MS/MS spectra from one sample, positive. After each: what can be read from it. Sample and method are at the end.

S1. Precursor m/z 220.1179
57.070 : 65 "C4H9+ (C5H9NO5 lost)"
70.029 : 92 "C3H4NO+ (C6H14O4 lost)"
72.044 : 115 "C3H6NO+ (C6H12O4 lost)"
85.065 : 107 "C5H9O+ (C4H9NO4 lost)"
90.055 : 999 "C3H8NO2+ (C6H10O3 lost)"
95.049 : 78 "C6H7O+ (C3H11NO4 lost)"
98.024 : 104 "C4H4NO2+ (C5H14O3 lost)"
116.034 : 169 "C4H6NO3+ (C5H12O2 lost)"
124.076 : 185 "C7H10NO+ (C2H8O4 lost)"
142.086 : 67 "C7H12NO2+ (C2H6O3 lost)"
184.097 : 224 "C9H14NO3+ (2 H2O lost)"
196.932 : 103
202.107 : 339 "C9H16NO4+ (H2O lost)"
220.118 : 507 "precursor"
ID: Putatively pantothenic acid (C9H17NO5, [M+H]+): CC(C)(CO)C(O)C(=O)NCCC(=O)O. Compound class: Organooxygen compounds. Elutes at 0.8 min.

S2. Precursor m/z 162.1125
56.050 : 24 "C3H6N+ (C4H10O3 lost)"
57.034 : 17 "C3H5O+ (C4H11NO2 lost)"
60.081 : 269 "C3H10N+ (C4H6O3 lost)"
84.044 : 156 "C4H6NO+ (C3H10O2 lost)"
84.960 : 22
85.028 : 150 "C4H5O2+ (C3H11NO lost)"
102.091 : 127 "C5H12NO+ (C2H4O2 lost)"
103.039 : 365 "C4H7O3+ (C3H9N lost)"
116.049 : 20
116.071 : 76 "C5H10NO2+ (C2H6O lost)"
130.050 : 37
134.060 : 30
144.044 : 19
162.112 : 999 "precursor"
ID: The ion is C7H16NO3+. Likely class: Organonitrogen compounds. Confidence 1.00. Elutes at 0.8 min.

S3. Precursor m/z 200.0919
70.065 : 999 "C4H8N+ (C5H6O4 lost)"
72.081 : 144 "C4H10N+ (C5H4O4 lost)"
84.044 : 197 "C4H6NO+ (C5H8O3 lost)"
84.081 : 270 "C5H10N+ (C4H4O4 lost)"
86.097 : 184 "C5H12N+ (C4H2O4 lost)"
98.097 : 122 "C6H12N+ (C3H2O4 lost)"
116.071 : 582 "C5H10NO2+ (C4H4O2 lost)"
136.062 : 204
154.086 : 224 "C8H12NO2+ (CH2O2 lost)"
154.159 : 259
155.081 : 153
176.973 : 139
181.979 : 246
200.092 : 270 "precursor"
ID: The ion is C9H14NO4+. Likely class: Carboxylic acids and derivatives. Confidence 0.99. Elutes at 0.8 min.
Possible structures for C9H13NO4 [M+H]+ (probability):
0.26 1-(2-oxobutanoyl)pyrrolidine-2-carboxylic acid, CCC(=O)C(=O)N1CCCC1C(=O)O
0.04 1-(4-oxobutanoyl)pyrrolidine-2-carboxylic acid, O=CCCC(=O)N1CCCC1C(=O)O
0.70 other

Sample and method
Organism: Mus musculus
MS platform: Q Exactive
Preparation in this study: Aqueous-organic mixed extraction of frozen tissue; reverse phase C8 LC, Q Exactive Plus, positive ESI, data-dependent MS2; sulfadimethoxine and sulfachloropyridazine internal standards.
Health: healthy
Treatment: uninfected control
Setting: 2.5 cm from anus
Method: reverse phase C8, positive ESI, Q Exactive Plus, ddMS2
Time: 89 days post infection
Material: large intestine tissue
Study: Mice GIMap Large-Intestine Positive
Repository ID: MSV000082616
